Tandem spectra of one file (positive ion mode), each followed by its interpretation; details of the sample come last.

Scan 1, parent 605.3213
159.0815 16 C11H11O+
193.0429 7
213.1656 14 C16H21+
215.1446 29 C15H19O+
223.0532 19 C11H12O3P+
241.0643 9
243.1759 12 C17H23O+
271.2076 87 C19H27O+
279.1165 100 C15H20O3P+
297.1270 15
335.1795 83 C19H28O3P+
343.0882 8
361.1000 6
605.3198 73 precursor
Call: Level 2: Bis (2,4-di-tert-butylphenyl) pentaerythritol diphosphite | C33H50O6P2 | [M+H]+ | CC(C)(C)c1ccc(OP2OCC3(CO2)COP(Oc2ccc(C(C)(C)C)cc2C(C)(C)C)OC3)c(C(C)(C)C)c1. It comes off at 86.8 min.

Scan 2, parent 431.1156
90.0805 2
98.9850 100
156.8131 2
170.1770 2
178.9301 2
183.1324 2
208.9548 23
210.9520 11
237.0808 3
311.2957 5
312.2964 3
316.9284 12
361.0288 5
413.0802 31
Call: No annotation. It comes off at 88.8 min.

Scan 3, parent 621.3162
159.0816 4 C11H11O+
213.1654 4 C16H21+
215.1447 11 C15H19O+
223.0536 13 C11H12O3P+
243.1763 4 C17H23O+
271.2077 26 C19H27O+
279.1166 22 C15H20O3P+
335.1797 18 C19H28O3P+
427.0676 4
433.1574 23 C19H31O7P2+ (C14H20 lost)
453.1263 15 C21H27O7P2+ (C12H24 lost)
509.1891 40 C25H35O7P2+ (C8H16 lost)
565.2521 6 C29H43O7P2+ (C4H8 lost)
621.3149 100 precursor
Call: C33H51O7P2+; most likely C33H50O7P2 as [M+H]+. No structure assigned. Likely class: Benzene and substituted derivatives. It comes off at 87.9 min.
Possible structures for C33H50O7P2 [M+H]+ (probability): CC(C)(C)c1ccc(OP2OCC3(CO2)COP(=O)(Oc2ccc(C(C)(C)C)cc2C(C)(C)C)OC3)c(C(C)(C)C)c1, p=30% | CC(C)(C)c1ccc(OP2(=O)OCC3(CO2)COP(=O)(c2ccc(C(C)(C)C)cc2C(C)(C)C)OC3)c(C(C)(C)C)c1 (in silico), p=4% | not listed, p=66%

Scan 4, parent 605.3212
159.0817 15 C11H11O+
193.0428 9
213.1656 11 C16H21+
215.1447 29 C15H19O+
223.0536 22 C11H12O3P+
241.0636 9
243.1765 13 C17H23O+
271.2078 80 C19H27O+
279.1167 100 C15H20O3P+
297.1272 15
335.1797 79 C19H28O3P+
343.0890 7
493.1931 7
605.3197 74 precursor
Call: Putatively Bis (2,4-di-tert-butylphenyl) pentaerythritol diphosphite (C33H50O6P2, [M+H]+): CC(C)(C)c1ccc(OP2OCC3(CO2)COP(Oc2ccc(C(C)(C)C)cc2C(C)(C)C)OC3)c(C(C)(C)C)c1. It comes off at 87.9 min.

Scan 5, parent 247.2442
93.0707 9 C7H9+ (C11H22 lost)
95.0864 12 C7H11+ (C11H20 lost)
107.0865 13 C8H11+ (C10H20 lost)
109.1021 8 C8H13+ (C10H18 lost)
121.1022 25 C9H13+ (C9H18 lost)
123.1180 5 C9H15+ (C9H16 lost)
135.1179 36 C10H15+ (C8H16 lost)
149.1337 28 C11H17+ (C7H14 lost)
163.1494 19 C12H19+ (C6H12 lost)
165.1650 4 C12H21+ (C6H10 lost)
177.1652 11 C13H21+ (C5H10 lost)
191.1811 9 C14H23+ (C4H8 lost)
205.1964 4 C15H25+ (C3H6 lost)
247.2442 100 precursor
Call: Composition C18H31+; not identified further. It comes off at 88.3 min.

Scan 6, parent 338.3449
95.0863 10 C7H11+
97.1020 17 C7H13+
109.1021 9 C8H13+
111.1177 11 C8H15+
114.0923 12 C6H12NO+
121.1020 8 C9H13+
123.1179 7 C9H15+
128.1079 11 C7H14NO+
135.1179 10 C10H15+
149.1335 9 C11H17+ (C11H27NO lost)
163.1493 8 C12H19+ (C10H25NO lost)
303.3070 27 C22H39+ (H2O + NH3 lost)
321.3176 31 C22H41O+ (NH3 lost)
338.3445 100 precursor
Call: C22H44NO+; most likely C22H43NO as [M+H]+. No structure assigned. Likely class: Fatty Acyls. It comes off at 88.0 min.

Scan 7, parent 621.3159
159.0816 4 C11H11O+
213.1651 4 C16H21+
215.1446 12 C15H19O+
223.0535 13 C11H12O3P+
243.1763 4 C17H23O+
271.2076 26 C19H27O+
279.1165 23 C15H20O3P+
335.1795 18 C19H28O3P+
427.0670 5
433.1574 23 C19H31O7P2+ (C14H20 lost)
453.1263 15 C21H27O7P2+ (C12H24 lost)
509.1891 40 C25H35O7P2+ (C8H16 lost)
565.2518 6 C29H43O7P2+ (C4H8 lost)
621.3148 100 precursor
Call: C33H51O7P2+; most likely C33H50O7P2 as [M+H]+. No structure assigned. Likely class: Benzene and substituted derivatives. It comes off at 86.7 min.
Possible structures for C33H50O7P2 [M+H]+ (probability): CC(C)(C)c1ccc(OP2OCC3(CO2)COP(=O)(Oc2ccc(C(C)(C)C)cc2C(C)(C)C)OC3)c(C(C)(C)C)c1, p=30% | CC(C)(C)c1ccc(OP2(=O)OCC3(CO2)COP(=O)(c2ccc(C(C)(C)C)cc2C(C)(C)C)OC3)c(C(C)(C)C)c1 (in silico), p=4% | not listed, p=66%

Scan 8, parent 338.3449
95.0863 9 C7H11+
97.1020 18 C7H13+
100.0765 7 C5H10NO+
109.1022 8 C8H13+
111.1179 13 C8H15+
114.0923 13 C6H12NO+
123.1179 7 C9H15+
128.1081 9 C7H14NO+
135.1179 10 C10H15+
142.1237 8 C8H16NO+ (C14H28 lost)
149.1334 9 C11H17+ (C11H27NO lost)
303.3071 29 C22H39+ (H2O + NH3 lost)
321.3176 30 C22H41O+ (NH3 lost)
338.3444 100 precursor
Call: C22H44NO+; most likely C22H43NO as [M+H]+. No structure assigned. Likely class: Fatty Acyls. It comes off at 86.9 min.

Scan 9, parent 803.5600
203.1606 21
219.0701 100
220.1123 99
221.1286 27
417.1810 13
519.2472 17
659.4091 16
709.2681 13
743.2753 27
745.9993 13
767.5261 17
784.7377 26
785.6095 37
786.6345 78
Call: Unassigned. It comes off at 87.3 min.

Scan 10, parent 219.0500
95.0500 14 C6H7O+ (C6H4OS lost)
105.0456 18
141.0016 93 C6H5O2S+ (C6H6 lost)
158.9310 3
203.1449 2
219.0491 100 precursor
Call: C12H11O2S+; most likely C12H10O2S as [M+H]+. No structure assigned. Likely class: Benzene and substituted derivatives. It comes off at 87.5 min.
Possible structures for C12H10O2S [M+H]+ (probability): Diphenylsulfone, O=S(=O)(c1ccccc1)c1ccccc1, p=44% | not listed, p=56%

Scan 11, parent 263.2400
95.0864 6 C7H11+ (C11H20O lost)
109.1021 6 C8H13+ (C10H18O lost)
123.1178 4 C9H15+ (C9H16O lost)
135.1178 1 C10H15+ (C8H16O lost)
137.1337 2 C10H17+ (C8H14O lost)
147.1176 2 C11H15+ (C7H16O lost)
149.1332 2 C11H17+ (C7H14O lost)
151.1494 2 C11H19+ (C7H12O lost)
161.1341 2 C12H17+ (C6H14O lost)
163.1495 2 C12H19+ (C6H12O lost)
165.1653 2 C12H21+ (C6H10O lost)
189.1647 1 C14H21+ (C4H10O lost)
245.2284 11 C18H29+ (H2O lost)
263.2390 100 precursor
Call: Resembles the [M+H-H2O]+ spectrum of FA 14:1 (m/z 209.1900); the precursor differs by +C4H6. Ion formula C18H31O+. The formula is firmer than the structure. It comes off at 87.4 min.

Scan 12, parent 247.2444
93.0708 8 C7H9+ (C11H22 lost)
95.0864 12 C7H11+ (C11H20 lost)
107.0864 12 C8H11+ (C10H20 lost)
109.1022 8 C8H13+ (C10H18 lost)
121.1021 25 C9H13+ (C9H18 lost)
123.1178 5 C9H15+ (C9H16 lost)
135.1178 36 C10H15+ (C8H16 lost)
149.1336 27 C11H17+ (C7H14 lost)
163.1495 16 C12H19+ (C6H12 lost)
165.1650 3 C12H21+ (C6H10 lost)
177.1653 11 C13H21+ (C5H10 lost)
191.1811 8 C14H23+ (C4H8 lost)
205.1970 4 C15H25+ (C3H6 lost)
247.2441 100 precursor
Call: Composition C18H31+; not identified further. It comes off at 87.2 min.

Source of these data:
Species: Mus musculus
Mass spectrometer: LTQ Orbitrap Velos
Preparation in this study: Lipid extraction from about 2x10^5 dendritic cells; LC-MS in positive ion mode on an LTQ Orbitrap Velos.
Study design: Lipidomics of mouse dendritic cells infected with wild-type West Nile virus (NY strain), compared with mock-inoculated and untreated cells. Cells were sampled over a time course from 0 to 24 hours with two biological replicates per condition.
Sample metadata: material: dendritic cells; time: 4 h; treatment: mock inoculum; method: lipidomics, positive mode, LTQ Orbitrap Velos
Data set: Mouse dendritic cell lipidome response to wild-type West Nile virus (WNV-NY)
Accession: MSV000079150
